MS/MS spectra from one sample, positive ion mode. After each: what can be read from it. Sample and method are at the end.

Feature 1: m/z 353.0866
+++ [50-100%]: 177.0540 [C10H9O3+], 203.0693 [C12H11O3+], 249.0750 [C13H13O5+]
++ [15-50%]: 111.0433 [C6H7O2+], 139.0382 [C7H7O3+], 147.0433 [C9H7O2+], 161.0589 [C10H9O2+], 171.0432 [C11H7O2+], 189.0535 [C11H9O3+], 199.0383 [C12H7O3+], 217.0487 [C12H9O4+], 231.0640 [C13H11O4+]
+ [0-15%]: 86.1147, 115.0540 [C9H7+], 129.0173 [C5H5O4+], 143.0486 [C10H7O+], 159.0439 [C10H7O2+], 167.0334 [C8H7O4+], 167.9787, 175.0383 [C10H7O3+], 175.0739 [C11H11O2+], 179.0693 [C10H11O3+], 193.7705, 205.0483 [C11H9O4+]
Assignment: Likely formula C16H16O9 ([M+H]+, ion C16H17O9+). Retention time: 5.9 min.

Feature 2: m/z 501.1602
+++ [50-100%]: 177.0539 [C10H9O3+]
+ [0-15%]: 145.0276 [C9H5O2+], 223.2377, 225.8507, 409.6628
Assignment: Composition C22H29O13+; not identified further. Retention time: 6.8 min.
Ranked candidates: 4-Methylumbelliferyl beta-cellobioside, Cc1cc(=O)oc2cc(OC3OC(CO)C(OC4OC(CO)C(O)C(O)C4O)C(O)C3O)ccc12 as [M+H]+, p=0.12; Cc1cc(=O)oc2cc(OC3OC(CO)C(O)C(O)C3OC3OC(CO)C(O)C(O)C3O)ccc12 as [M+H]+, p=0.07; Sibiricose A5, COc1cc(C=CC(=O)OC2C(O)C(CO)OC2(CO)OC2OC(CO)C(O)C(O)C2O)ccc1O as [M+H-H2O]+, p=0.04; something else, p=0.77

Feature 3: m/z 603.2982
+++ [50-100%]: 230.0769 [C8H12N3O5+]
++ [15-50%]: 86.0958 [C5H12N+], 202.0817 [C7H12N3O4+], 343.1613 [C16H25NO7+•]
+ [0-15%]: 148.0591, 184.0712 [C7H10N3O3+], 185.0551 [C7H9N2O4+], 199.1801 [C11H23N2O+], 201.1235, 212.0656 [C8H10N3O4+], 213.0503, 229.1173, 238.1182, 261.1438, 277.7406, 280.1298, 284.1242 [C14H20O6+•], 297.1549 [C13H21N4O4+], 298.1405, 308.1250, 325.1468, 326.1349
Assignment: Likely formula C25H42N6O11 ([M+H]+, ion C25H43N6O11+). Likely class: Carboxylic acids and derivatives. Retention time: 7.3 min.

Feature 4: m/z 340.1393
+++ [50-100%]: 160.0753 [C10H10NO+]
++ [15-50%]: 132.0803 [C9H10N+]
+ [0-15%]: 118.0649 [C8H8N+], 132.0441 [C8H6NO+], 142.0652, 178.0856
Assignment: Composition C16H22NO7+; not identified further. Retention time: 6.3 min.

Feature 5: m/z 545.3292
+++ [50-100%]: 129.1016 [C6H13N2O+]
++ [15-50%]: 200.1388 [C9H18N3O2+]
+ [0-15%]: 84.0802 [C5H10N+], 127.9424, 159.0777, 185.0914, 197.1646 [C11H21N2O+], 224.1759, 270.1815, 295.1769, 295.2114, 313.1846, 313.2223 [C15H29N4O3+], 361.2444, 398.2725 [C18H40NO8+], 408.2596 [C20H34N5O4+], 426.2712
Assignment: Likely formula C24H44N6O8 ([M+H]+, ion C24H45N6O8+). Likely class: Carboxylic acids and derivatives. Retention time: 6.2 min.

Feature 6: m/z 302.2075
+++ [50-100%]: 86.0959 [C5H12N+], 143.1173 [C7H15N2O+]
+ [0-15%]: 119.1548, 132.1008 [C6H14NO2+], 157.1329 [C8H17N2O+], 182.0811
Assignment: Likely formula C14H27N3O4 ([M+H]+, ion C14H28N3O4+). Retention time: 7.4 min.
Ranked candidates for C14H27N3O4 [M+H]+: Gly-Ile-Ile, CCC(C)C(NC(=O)C(NC(=O)CN)C(C)CC)C(=O)O, p=0.17; Gly-Leu-Ile, CCC(C)C(NC(=O)C(CC(C)C)NC(=O)CN)C(=O)O, p=0.05; Gly-Ile-Leu, CCC(C)C(NC(=O)CN)C(=O)NC(CC(C)C)C(=O)O, p=0.04; something else, p=0.74

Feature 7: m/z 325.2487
+++ [50-100%]: 84.0802 [C5H10N+]
++ [15-50%]: 127.1223 [C7H15N2+]
+ [0-15%]: 191.0803, 238.1791 [C14H24NO2+ loss of C4H9NO], 304.9769, 308.2223
Assignment: Likely formula C18H32N2O3 ([M+H]+, ion C18H33N2O3+). Retention time: 7.5 min.

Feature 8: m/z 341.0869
+++ [50-100%]: 179.0336 [C9H7O4+]
+ [0-15%]: 119.9305, 137.0593 [C8H9O2+], 175.0741 [C11H11O2+], 187.0752 [C12H11O2+], 220.1155, 248.0830, 251.1075
Assignment: Likely formula C15H16O9 ([M+H]+, ion C15H17O9+). Retention time: 6.8 min.
Ranked candidates for C15H16O9 [M+H]+: Esculin, O=c1ccc2cc(OC3OC(CO)C(O)C(O)C3O)c(O)cc2o1, p=0.30; Daphnin, O=c1ccc2ccc(OC3OC(CO)C(O)C(O)C3O)c(O)c2o1, p=0.05; Cichoriin, O=c1ccc2cc(O)c(OC3OC(CO)C(O)C(O)C3O)cc2o1, p=0.03; something else, p=0.62

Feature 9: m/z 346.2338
+++ [50-100%]: 86.0959 [C5H12N+]
+ [0-15%]: 121.1339, 158.9717, 166.0531, 199.1795 [C11H23N2O+], 215.1400
Assignment: Likely formula C16H31N3O5 ([M+H]+, ion C16H32N3O5+). Likely class: Polypeptides. Retention time: 6.5 min.

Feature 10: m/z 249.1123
+++ [50-100%]: 145.1007 [C11H13+]
++ [15-50%]: 130.0771 [C10H10+•], 157.1008 [C12H13+ loss of C2H4O4], 185.0953 [C13H13O+ loss of CH2O2 + H2O]
+ [0-15%]: 91.0537 [C7H7+], 105.0692 [C8H9+], 106.0416, 108.9949, 117.0693 [C9H9+], 119.0854 [C9H11+], 131.0847 [C10H11+], 142.0771 [C11H10+•], 143.0848 [C11H11+], 159.1161 [C12H15+ loss of C2H2O4], 172.0881, 181.0101, 203.1055
Assignment: Likely formula C14H16O4 ([M+H]+, ion C14H17O4+). Retention time: 7.7 min.

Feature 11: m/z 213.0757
+++ [50-100%]: 167.0696 [C9H11O3+ loss of CH2O2]
++ [15-50%]: 107.0483 [C7H7O+]
+ [0-15%]: 123.0433 [C7H7O2+ loss of C3H6O3], 124.0518
Assignment: Likely formula C10H12O5 ([M+H]+, ion C10H13O5+). Retention time: 6.0 min.
Ranked candidates for C10H12O5 [M+H]+: COc1cc(CC(=O)O)cc(OC)c1O, p=0.49; something else, p=0.51

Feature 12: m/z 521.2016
+++ [50-100%]: 131.0486 [C9H7O+]
++ [15-50%]: 161.0590 [C10H9O2+], 163.0746 [C10H11O2+]
+ [0-15%]: 98.0909, 103.0539 [C8H7+], 137.0594 [C8H9O2+], 187.0749 [C12H11O2+], 195.9209, 334.8069, 373.3463
Assignment: Composition C26H33O11+; not identified further. Retention time: 7.6 min.

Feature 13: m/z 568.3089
+++ [50-100%]: 156.0763 [C6H10N3O2+]
++ [15-50%]: 86.0960 [C5H12N+], 110.0708 [C5H8N3+], 269.1609 [C14H23NO4+•], 272.1601, 300.1549
+ [0-15%]: 111.0930, 143.1173 [C7H15N2O+], 169.0609 [C7H9N2O3+], 170.1350, 170.1977, 251.1495 [C12H19N4O2+], 254.1495 [C12H20N3O3+], 515.6505
Assignment: Likely formula C25H41N7O8 ([M+H]+, ion C25H42N7O8+). Retention time: 7.7 min.

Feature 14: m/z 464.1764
+++ [50-100%]: 153.0544 [C8H9O3+]
++ [15-50%]: 125.0593 [C7H9O2+]
+ [0-15%]: 85.0287, 97.0276, 111.0435, 198.1390, 230.1478, 256.7738, 417.8027
Assignment: Likely formula C19H26O12 ([M+NH4]+, ion C19H30NO12+). Likely class: Organooxygen compounds. Retention time: 6.0 min.
Ranked candidates for C19H26O12 [M+NH4]+: COc1cc(C=O)ccc1OC1OC(COC2OCC(O)C(O)C2O)C(O)C(O)C1O (in silico), p=0.15; Bretschneideroside a, COc1cc(C=O)ccc1OC1OC(COC2OCC(O)(CO)C2O)C(O)C(O)C1O, p=0.06; something else, p=0.79

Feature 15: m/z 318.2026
+++ [50-100%]: 159.1122 [C7H15N2O2+]
+ [0-15%]: 86.0963 [C5H12N+], 87.0549 [C3H7N2O+], 114.0907 [C6H12NO+], 173.1273 [C8H17N2O2+], 262.7536
Assignment: Likely formula C14H27N3O5 ([M+H]+, ion C14H28N3O5+). Retention time: 7.2 min.
Ranked candidates for C14H27N3O5 [M+H]+: Ser-Val-Leu, CC(C)CC(NC(=O)C(NC(=O)C(N)CO)C(C)C)C(=O)O, p=0.09; Leu-Ser-Val, CC(C)CC(N)C(=O)NC(CO)C(=O)NC(C(=O)O)C(C)C, p=0.04; something else, p=0.87

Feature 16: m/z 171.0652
+++ [50-100%]: 95.0486 [C6H7O+ loss of C2H4O3], 107.0486 [C7H7O+ loss of CH2O2 + H2O]
++ [15-50%]: 81.0694 [C6H9+ loss of C2H2O4], 97.0641 [C6H9O+ loss of C2H2O3], 105.0442
+ [0-15%]: 83.0487 [C5H7O+ loss of C3H4O3], 91.0538 [C7H7+ loss of CH4O4]
Assignment: Likely formula C8H10O4 ([M+H]+, ion C8H11O4+). Retention time: 6.3 min.
Ranked candidates for C8H10O4 [M+H]+: 1,6-dihydroxy-5-methylcyclohexa-2,4-dienecarboxylic acid, CC1=CC=CC(O)(C(=O)O)C1O, p=0.07; 5,6-dihydroxy-3a,4,5,6-tetrahydro-3H-2-benzofuran-1-one, O=C1OCC2CC(O)C(O)C=C12, p=0.04; 5-hydroxy-4,10-dioxatricyclo[5.2.1.02,6]decan-3-one, O=C1OC(O)C2C3CCC(O3)C12, p=0.03; something else, p=0.86

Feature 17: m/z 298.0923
+++ [50-100%]: 109.0642 [C7H9O+], 137.0591 [C8H9O2+]
++ [15-50%]: 81.0694 [C6H9+], 91.0537 [C7H7+], 93.0693 [C7H9+], 119.0485 [C8H7O+]
+ [0-15%]: 95.0485 [C6H7O+], 165.0537 [C9H9O3+], 236.2604, 257.8176
Assignment: Composition C13H16NO7+; not identified further. Likely class: Carboxylic acids and derivatives. Retention time: 5.8 min.

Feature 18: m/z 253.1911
+++ [50-100%]: 123.1163 [C9H15+], 180.1015 [C10H14NO2+ loss of C4H11N]
+ [0-15%]: 81.0695 [C6H9+], 114.0546, 120.0798, 126.1015, 253.1908 [C14H25N2O2+ (precursor)]
Assignment: Likely formula C14H24N2O2 ([M+H]+, ion C14H25N2O2+). Retention time: 5.9 min.
Ranked candidates for C14H24N2O2 [M+H]+: CC1CC(=O)N(C2CC(C)(C)NC(C)(C)C2)C1=O, p=0.34; 1-(2,2,6,6-tetramethylpiperidin-4-yl)piperidine-2,6-dione, CC1(C)CC(N2C(=O)CCCC2=O)CC(C)(C)N1, p=0.15; something else, p=0.51

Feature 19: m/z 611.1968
+++ [50-100%]: 121.0278 [C7H5O2+]
++ [15-50%]: 287.0542 [C15H11O6+]
+ [0-15%]: 287.0894 [C16H15O5+], 449.1091
Assignment: Composition C28H35O15+; not identified further. Retention time: 7.1 min.

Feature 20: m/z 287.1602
+++ [50-100%]: 206.1169 [C12H16NO2+ loss of CH7NO3]
++ [15-50%]: 108.0437 [C6H6NO+], 109.1006 [C8H13+], 136.1117 [C9H14N+], 137.0954 [C9H13O+], 154.1220 [C9H16NO+], 164.1064 [C10H14NO+], 172.1328 [C9H18NO2+], 178.1220 [C11H16NO+], 180.1377 [C11H18NO+], 182.1172 [C10H16NO2+], 188.1060 [C12H14NO+ loss of CH9NO4], 210.1120 [C11H16NO3+ loss of C2H7NO2]
+ [0-15%]: 87.0546 [C3H7N2O+], 91.0541 [C7H7+], 93.0692 [C7H9+], 95.0850 [C7H11+], 96.0443 [C5H6NO+], 119.0857 [C9H11+], 122.0595 [C7H8NO+], 136.0748 [C8H10NO+], 154.0502, 162.1267 [C11H16N+], 165.9845, 166.1223 [C10H16NO+], 184.1323 [C10H18NO2+], 224.1278 [C12H18NO3+ loss of CH5NO2], 242.1385 [C12H20NO4+ loss of CH3NO]
Assignment: Likely formula C13H22N2O5 ([M+H]+, ion C13H23N2O5+). Likely class: Carboxylic acids and derivatives. Retention time: 6.0 min.

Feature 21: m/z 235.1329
+++ [50-100%]: 145.1007 [C11H13+ loss of C3H6O3], 157.1007 [C12H13+ loss of C2H6O3]
++ [15-50%]: 105.0693 [C8H9+], 117.0690 [C9H9+], 119.0849 [C9H11+], 129.0695 [C10H9+], 131.0851 [C10H11+], 142.0773 [C11H10+•], 143.0850 [C11H11+ loss of C3H8O3], 156.0929 [C12H12+•], 159.1161 [C12H15+ loss of C2H4O3], 171.1163 [C13H15+ loss of CH2O2 + H2O], 187.1112 [C13H15O+ loss of CH4O2]
+ [0-15%]: 87.8863, 91.0540 [C7H7+], 128.0614, 130.0774, 147.1164 [C11H15+ loss of C3H4O3], 166.0775, 173.1323 [C13H17+ loss of CH2O3], 181.1003 [C14H13+ loss of 3 H2O], 184.0879, 199.1105 [C14H15O+ loss of 2 H2O], 205.1212 [C13H17O2+ loss of CH2O]
Assignment: Likely formula C14H18O3 ([M+H]+, ion C14H19O3+). Retention time: 7.2 min.
Ranked candidates for C14H18O3 [M+H]+: Pterosin G, Cc1cc2c(c(C)c1CCO)C(=O)C(CO)C2, p=0.07; CC1=CC2CC(C)(C)C(O)C2C2=C1COC2=O, p=0.04; something else, p=0.89

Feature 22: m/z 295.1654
+++ [50-100%]: 120.0801 [C8H10N+], 136.0751 [C8H10NO+]
++ [15-50%]: 119.0485 [C8H7O+]
+ [0-15%]: 84.0438 [C4H6NO+], 86.0959 [C5H12N+], 91.0536 [C7H7+], 130.0499, 131.0485, 166.0856 [C9H12NO2+], 186.0905, 232.0964, 282.3250
Assignment: C15H22N2O4, [M+H]+: H-Tyr-Leu-OH or an isomer (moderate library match). CC(C)CC(NC(=O)C(N)Cc1ccc(O)cc1)C(=O)O. Class: Organic acids and derivatives / Carboxylic acids and derivatives. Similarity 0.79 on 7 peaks. Retention time: 6.8 min.

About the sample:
Organism or sample type: Sorghum bicolor
Acquired on: Orbitrap Fusion
Preparation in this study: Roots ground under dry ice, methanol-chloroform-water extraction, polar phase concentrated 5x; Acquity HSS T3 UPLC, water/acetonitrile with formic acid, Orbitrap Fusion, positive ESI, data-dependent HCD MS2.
Material: root
Strain: accession PI29
Method: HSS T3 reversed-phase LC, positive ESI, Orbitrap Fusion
Study: Sorghum Root Metabolomics
MassIVE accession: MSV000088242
